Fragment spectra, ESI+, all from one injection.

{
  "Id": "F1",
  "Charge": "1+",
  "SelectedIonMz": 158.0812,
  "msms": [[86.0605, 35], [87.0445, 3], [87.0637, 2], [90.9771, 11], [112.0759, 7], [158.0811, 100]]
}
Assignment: Ion formula C7H12NO3+; adduct and structure open. Estimated probability 1.00. tR 271 s.
Assigned peaks: 86.0605: C4H8NO+ (loss of C3H4O2); 87.0445: C4H7O2+ (loss of C3H5NO); 112.0759: C6H10NO+ (loss of CH2O2); 158.0811: C7H12NO3+ (precursor)

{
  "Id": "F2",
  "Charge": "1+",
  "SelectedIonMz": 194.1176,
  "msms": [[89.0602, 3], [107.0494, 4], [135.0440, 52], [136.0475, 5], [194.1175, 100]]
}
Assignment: Ion formula C11H16NO2+; adduct and structure open. Estimated probability 0.99. tR 261 s.
Assigned peaks: 107.0494: C7H7O+ (loss of C4H9NO); 135.0440: C8H7O2+ (loss of C3H9N); 194.1175: C11H16NO2+ (precursor)

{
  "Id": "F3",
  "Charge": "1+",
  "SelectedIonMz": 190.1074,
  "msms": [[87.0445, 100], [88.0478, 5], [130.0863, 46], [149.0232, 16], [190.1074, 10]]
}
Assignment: Ion formula C8H16NO4+; adduct and structure open. Estimated probability 1.00. tR 223 s.
Assigned peaks: 87.0445: C4H7O2+ (loss of C4H9NO2); 130.0863: C6H12NO2+ (loss of C2H4O2); 190.1074: C8H16NO4+ (precursor)

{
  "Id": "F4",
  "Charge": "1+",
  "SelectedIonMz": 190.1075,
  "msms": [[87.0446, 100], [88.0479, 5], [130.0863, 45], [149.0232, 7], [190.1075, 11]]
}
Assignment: Ion formula C8H16NO4+; adduct and structure open. Estimated probability 1.00. tR 235 s.
Assigned peaks: 87.0446: C4H7O2+ (loss of C4H9NO2); 130.0863: C6H12NO2+ (loss of C2H4O2); 190.1075: C8H16NO4+ (precursor)

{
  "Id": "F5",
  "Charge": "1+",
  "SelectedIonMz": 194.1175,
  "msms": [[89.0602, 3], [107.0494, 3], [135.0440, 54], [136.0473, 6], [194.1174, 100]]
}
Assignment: Ion formula C11H16NO2+; adduct and structure open. Estimated probability 0.99. tR 255 s.
Assigned peaks: 107.0494: C7H7O+ (loss of C4H9NO); 135.0440: C8H7O2+ (loss of C3H9N); 194.1174: C11H16NO2+ (precursor)

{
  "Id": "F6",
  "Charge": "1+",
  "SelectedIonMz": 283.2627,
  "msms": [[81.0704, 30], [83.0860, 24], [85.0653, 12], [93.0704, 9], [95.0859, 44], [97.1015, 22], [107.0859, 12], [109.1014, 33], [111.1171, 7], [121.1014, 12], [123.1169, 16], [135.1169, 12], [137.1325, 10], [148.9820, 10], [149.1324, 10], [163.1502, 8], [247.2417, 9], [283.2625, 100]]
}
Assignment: [M+H]+ of C18H34O2. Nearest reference: FA 18:1; the fit is partial. The chain is known only by its carbons and double bonds. tR 237 s.
Assigned peaks: 81.0704: C6H9+; 83.0860: C6H11+; 85.0653: C5H9O+ (loss of C13H26O); 93.0704: C7H9+ (loss of C11H26O2); 95.0859: C7H11+ (loss of C11H24O2); 97.1015: C7H13+ (loss of C11H22O2); 107.0859: C8H11+ (loss of C10H24O2); 109.1014: C8H13+ (loss of C10H22O2); 111.1171: C8H15+ (loss of C10H20O2); 121.1014: C9H13+ (loss of C9H22O2); 123.1169: C9H15+ (loss of C9H20O2); 135.1169: C10H15+ (loss of C8H20O2); 137.1325: C10H17+ (loss of C8H18O2); 149.1324: C11H17+ (loss of C7H18O2); 247.2417: C18H31+ (loss of 2 H2O); 283.2625: C18H35O2+ (precursor)

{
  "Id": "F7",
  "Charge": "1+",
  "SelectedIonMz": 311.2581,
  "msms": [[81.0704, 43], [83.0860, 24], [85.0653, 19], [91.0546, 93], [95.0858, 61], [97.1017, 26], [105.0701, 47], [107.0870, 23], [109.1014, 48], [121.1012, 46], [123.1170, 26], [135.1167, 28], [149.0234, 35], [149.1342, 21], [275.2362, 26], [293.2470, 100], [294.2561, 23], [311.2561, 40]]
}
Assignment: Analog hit: FA 20:2 | [M+H]+ | delta +1.9793 | +O -CH2. Likely C19H34O3, observed as [M+H]+. Treat the relationship as a lead only. tR 225 s.
Assigned peaks: 81.0704: C6H9+; 83.0860: C6H11+; 85.0653: C5H9O+; 91.0546: C7H7+; 95.0858: C7H11+; 97.1017: C7H13+; 105.0701: C8H9+; 109.1014: C8H13+; 121.1012: C9H13+ (loss of C10H22O3); 123.1170: C9H15+ (loss of C10H20O3); 135.1167: C10H15+ (loss of C9H20O3); 275.2362: C19H31O+ (loss of 2 H2O); 293.2470: C19H33O2+ (loss of H2O); 311.2561: C19H35O3+ (precursor)

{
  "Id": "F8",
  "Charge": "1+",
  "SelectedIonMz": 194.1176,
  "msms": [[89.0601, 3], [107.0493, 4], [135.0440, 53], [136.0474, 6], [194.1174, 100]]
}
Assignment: Ion formula C11H16NO2+; adduct and structure open. Estimated probability 0.99. tR 249 s.
Assigned peaks: 107.0493: C7H7O+ (loss of C4H9NO); 135.0440: C8H7O2+ (loss of C3H9N); 194.1174: C11H16NO2+ (precursor)

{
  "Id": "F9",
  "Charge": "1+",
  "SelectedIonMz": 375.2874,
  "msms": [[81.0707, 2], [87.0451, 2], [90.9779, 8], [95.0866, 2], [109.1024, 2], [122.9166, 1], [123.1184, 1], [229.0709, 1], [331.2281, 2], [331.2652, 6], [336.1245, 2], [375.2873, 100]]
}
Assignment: No confident match or formula. tR 247 s.

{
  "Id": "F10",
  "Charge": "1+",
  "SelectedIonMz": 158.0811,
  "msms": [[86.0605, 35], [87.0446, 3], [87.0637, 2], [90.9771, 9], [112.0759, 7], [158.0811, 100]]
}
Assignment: Ion formula C7H12NO3+; adduct and structure open. Estimated probability 1.00. tR 247 s.
Assigned peaks: 86.0605: C4H8NO+ (loss of C3H4O2); 87.0446: C4H7O2+ (loss of C3H5NO); 112.0759: C6H10NO+ (loss of CH2O2); 158.0811: C7H12NO3+ (precursor)

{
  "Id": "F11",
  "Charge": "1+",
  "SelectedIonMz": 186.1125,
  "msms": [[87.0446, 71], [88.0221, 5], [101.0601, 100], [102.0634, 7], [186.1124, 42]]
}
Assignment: Ion formula C9H16NO3+; adduct and structure open. Estimated probability 0.99. tR 236 s.
Assigned peaks: 87.0446: C4H7O2+ (loss of C5H9NO); 101.0601: C5H9O2+ (loss of C4H7NO); 186.1124: C9H16NO3+ (precursor)

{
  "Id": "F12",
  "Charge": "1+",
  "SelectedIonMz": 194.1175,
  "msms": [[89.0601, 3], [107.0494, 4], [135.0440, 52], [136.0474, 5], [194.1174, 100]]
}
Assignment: Ion formula C11H16NO2+; adduct and structure open. Estimated probability 0.99. tR 238 s.
Assigned peaks: 107.0494: C7H7O+ (loss of C4H9NO); 135.0440: C8H7O2+ (loss of C3H9N); 194.1174: C11H16NO2+ (precursor)

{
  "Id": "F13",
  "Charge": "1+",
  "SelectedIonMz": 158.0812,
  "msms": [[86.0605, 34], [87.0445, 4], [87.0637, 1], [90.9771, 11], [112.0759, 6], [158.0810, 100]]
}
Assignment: Ion formula C7H12NO3+; adduct and structure open. Estimated probability 1.00. tR 241 s.
Assigned peaks: 86.0605: C4H8NO+ (loss of C3H4O2); 87.0445: C4H7O2+ (loss of C3H5NO); 112.0759: C6H10NO+ (loss of CH2O2); 158.0810: C7H12NO3+ (precursor)

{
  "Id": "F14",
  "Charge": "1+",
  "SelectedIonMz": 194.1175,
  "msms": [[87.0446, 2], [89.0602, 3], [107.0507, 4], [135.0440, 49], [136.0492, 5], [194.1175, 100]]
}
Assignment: Ion formula C11H16NO2+; adduct and structure open. Estimated probability 0.99. tR 279 s.
Assigned peaks: 87.0446: C4H7O2+ (loss of C7H9N); 135.0440: C8H7O2+ (loss of C3H9N); 194.1175: C11H16NO2+ (precursor)

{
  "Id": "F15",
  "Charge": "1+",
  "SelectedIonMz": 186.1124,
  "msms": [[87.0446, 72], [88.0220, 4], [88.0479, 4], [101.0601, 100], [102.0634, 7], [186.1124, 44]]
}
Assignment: Ion formula C9H16NO3+; adduct and structure open. Estimated probability 0.99. tR 254 s.
Assigned peaks: 87.0446: C4H7O2+ (loss of C5H9NO); 101.0601: C5H9O2+ (loss of C4H7NO); 186.1124: C9H16NO3+ (precursor)

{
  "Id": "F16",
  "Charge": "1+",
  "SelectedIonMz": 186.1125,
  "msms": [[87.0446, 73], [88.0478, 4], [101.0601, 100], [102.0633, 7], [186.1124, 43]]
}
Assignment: Ion formula C9H16NO3+; adduct and structure open. Estimated probability 0.99. tR 278 s.
Assigned peaks: 87.0446: C4H7O2+ (loss of C5H9NO); 101.0601: C5H9O2+ (loss of C4H7NO); 186.1124: C9H16NO3+ (precursor)

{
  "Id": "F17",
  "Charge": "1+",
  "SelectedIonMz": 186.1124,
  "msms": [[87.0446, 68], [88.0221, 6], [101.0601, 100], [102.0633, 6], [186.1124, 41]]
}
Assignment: Ion formula C9H16NO3+; adduct and structure open. Estimated probability 0.99. tR 224 s.
Assigned peaks: 87.0446: C4H7O2+ (loss of C5H9NO); 101.0601: C5H9O2+ (loss of C4H7NO); 186.1124: C9H16NO3+ (precursor)

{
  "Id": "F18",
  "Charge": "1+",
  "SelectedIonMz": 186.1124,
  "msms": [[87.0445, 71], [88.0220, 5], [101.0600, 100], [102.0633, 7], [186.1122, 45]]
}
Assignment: Ion formula C9H16NO3+; adduct and structure open. Estimated probability 0.99. tR 230 s.
Assigned peaks: 87.0445: C4H7O2+ (loss of C5H9NO); 101.0600: C5H9O2+ (loss of C4H7NO); 186.1122: C9H16NO3+ (precursor)

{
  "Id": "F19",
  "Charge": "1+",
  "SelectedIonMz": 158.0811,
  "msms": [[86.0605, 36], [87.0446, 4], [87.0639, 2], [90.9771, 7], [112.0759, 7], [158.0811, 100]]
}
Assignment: Ion formula C7H12NO3+; adduct and structure open. Estimated probability 1.00. tR 223 s.
Assigned peaks: 86.0605: C4H8NO+ (loss of C3H4O2); 87.0446: C4H7O2+ (loss of C3H5NO); 112.0759: C6H10NO+ (loss of CH2O2); 158.0811: C7H12NO3+ (precursor)

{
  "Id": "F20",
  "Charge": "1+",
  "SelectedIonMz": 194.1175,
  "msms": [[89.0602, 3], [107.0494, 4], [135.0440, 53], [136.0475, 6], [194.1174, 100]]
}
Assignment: Ion formula C11H16NO2+; adduct and structure open. Estimated probability 0.99. tR 244 s.
Assigned peaks: 107.0494: C7H7O+ (loss of C4H9NO); 135.0440: C8H7O2+ (loss of C3H9N); 194.1174: C11H16NO2+ (precursor)

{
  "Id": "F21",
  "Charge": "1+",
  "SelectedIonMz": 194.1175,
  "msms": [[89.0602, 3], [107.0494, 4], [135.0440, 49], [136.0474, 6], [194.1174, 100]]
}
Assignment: Ion formula C11H16NO2+; adduct and structure open. Estimated probability 0.99. tR 231 s.
Assigned peaks: 107.0494: C7H7O+ (loss of C4H9NO); 135.0440: C8H7O2+ (loss of C3H9N); 194.1174: C11H16NO2+ (precursor)

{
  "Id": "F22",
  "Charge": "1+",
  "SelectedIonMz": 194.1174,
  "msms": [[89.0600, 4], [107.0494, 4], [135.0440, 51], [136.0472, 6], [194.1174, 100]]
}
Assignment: Ion formula C11H16NO2+; adduct and structure open. Estimated probability 0.99. tR 273 s.
Assigned peaks: 107.0494: C7H7O+ (loss of C4H9NO); 135.0440: C8H7O2+ (loss of C3H9N); 194.1174: C11H16NO2+ (precursor)

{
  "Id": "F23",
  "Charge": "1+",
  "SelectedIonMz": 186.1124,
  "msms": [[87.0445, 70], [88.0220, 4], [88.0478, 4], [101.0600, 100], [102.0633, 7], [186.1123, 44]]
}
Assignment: Ion formula C9H16NO3+; adduct and structure open. Estimated probability 0.99. tR 242 s.
Assigned peaks: 87.0445: C4H7O2+ (loss of C5H9NO); 101.0600: C5H9O2+ (loss of C4H7NO); 186.1123: C9H16NO3+ (precursor)

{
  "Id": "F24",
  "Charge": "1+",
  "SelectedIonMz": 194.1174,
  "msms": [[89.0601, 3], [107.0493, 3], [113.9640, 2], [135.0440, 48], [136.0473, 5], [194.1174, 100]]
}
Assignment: Ion formula C11H16NO2+; adduct and structure open. Estimated probability 0.99. tR 225 s.
Assigned peaks: 107.0493: C7H7O+ (loss of C4H9NO); 135.0440: C8H7O2+ (loss of C3H9N); 194.1174: C11H16NO2+ (precursor)

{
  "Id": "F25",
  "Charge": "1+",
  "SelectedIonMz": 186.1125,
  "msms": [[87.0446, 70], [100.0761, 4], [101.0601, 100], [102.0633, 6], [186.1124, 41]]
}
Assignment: Ion formula C9H16NO3+; adduct and structure open. Estimated probability 0.99. tR 266 s.
Assigned peaks: 87.0446: C4H7O2+ (loss of C5H9NO); 100.0761: C5H10NO+ (loss of C4H6O2); 101.0601: C5H9O2+ (loss of C4H7NO); 186.1124: C9H16NO3+ (precursor)

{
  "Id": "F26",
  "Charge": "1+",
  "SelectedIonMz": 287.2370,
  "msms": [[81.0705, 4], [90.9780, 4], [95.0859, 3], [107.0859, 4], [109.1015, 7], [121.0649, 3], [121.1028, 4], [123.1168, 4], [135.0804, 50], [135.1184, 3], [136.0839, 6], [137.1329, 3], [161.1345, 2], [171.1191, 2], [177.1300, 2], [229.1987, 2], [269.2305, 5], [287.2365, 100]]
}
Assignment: Ion formula C20H31O+; adduct and structure open. Estimated probability 1.00. tR 261 s.
Assigned peaks: 81.0705: C6H9+; 95.0859: C7H11+ (loss of C13H20O); 107.0859: C8H11+ (loss of C12H20O); 109.1015: C8H13+ (loss of C12H18O); 121.0649: C8H9O+ (loss of C12H22); 123.1168: C9H15+ (loss of C11H16O); 135.0804: C9H11O+ (loss of C11H20); 137.1329: C10H17+ (loss of C10H14O); 287.2365: C20H31O+ (precursor)

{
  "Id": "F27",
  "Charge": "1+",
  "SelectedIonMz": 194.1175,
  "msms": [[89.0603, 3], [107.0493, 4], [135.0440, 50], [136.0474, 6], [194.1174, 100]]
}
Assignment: Ion formula C11H16NO2+; adduct and structure open. Estimated probability 0.99. tR 267 s.
Assigned peaks: 107.0493: C7H7O+ (loss of C4H9NO); 135.0440: C8H7O2+ (loss of C3H9N); 194.1174: C11H16NO2+ (precursor)

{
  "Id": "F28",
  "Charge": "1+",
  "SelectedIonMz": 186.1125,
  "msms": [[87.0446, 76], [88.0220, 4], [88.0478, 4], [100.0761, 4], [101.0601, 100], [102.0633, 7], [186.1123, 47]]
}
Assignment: Ion formula C9H16NO3+; adduct and structure open. Estimated probability 0.99. tR 260 s.
Assigned peaks: 87.0446: C4H7O2+ (loss of C5H9NO); 100.0761: C5H10NO+ (loss of C4H6O2); 101.0601: C5H9O2+ (loss of C4H7NO); 186.1123: C9H16NO3+ (precursor)

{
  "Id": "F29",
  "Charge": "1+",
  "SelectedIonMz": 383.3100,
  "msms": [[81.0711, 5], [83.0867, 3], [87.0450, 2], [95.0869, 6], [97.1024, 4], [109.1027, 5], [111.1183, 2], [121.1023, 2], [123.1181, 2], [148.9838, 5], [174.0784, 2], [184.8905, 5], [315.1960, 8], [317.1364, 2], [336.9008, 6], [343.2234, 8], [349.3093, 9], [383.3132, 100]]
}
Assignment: No annotation. tR 275 s.

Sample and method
MS platform: Q-Exactive
Study design: Non-targeted LC-MS/MS profiling of methanol extracts from two Rothia isolates, with an agar blank, to look at their metabolites including valinomycin. The design compares two isolates.
Preparation in this study: Methanol extracts of Rothia isolates analysed by non-targeted LC-MS/MS on a Q-Exactive.
This injection: extract: methanol; run type: medium control
Title: Rothia Isolates
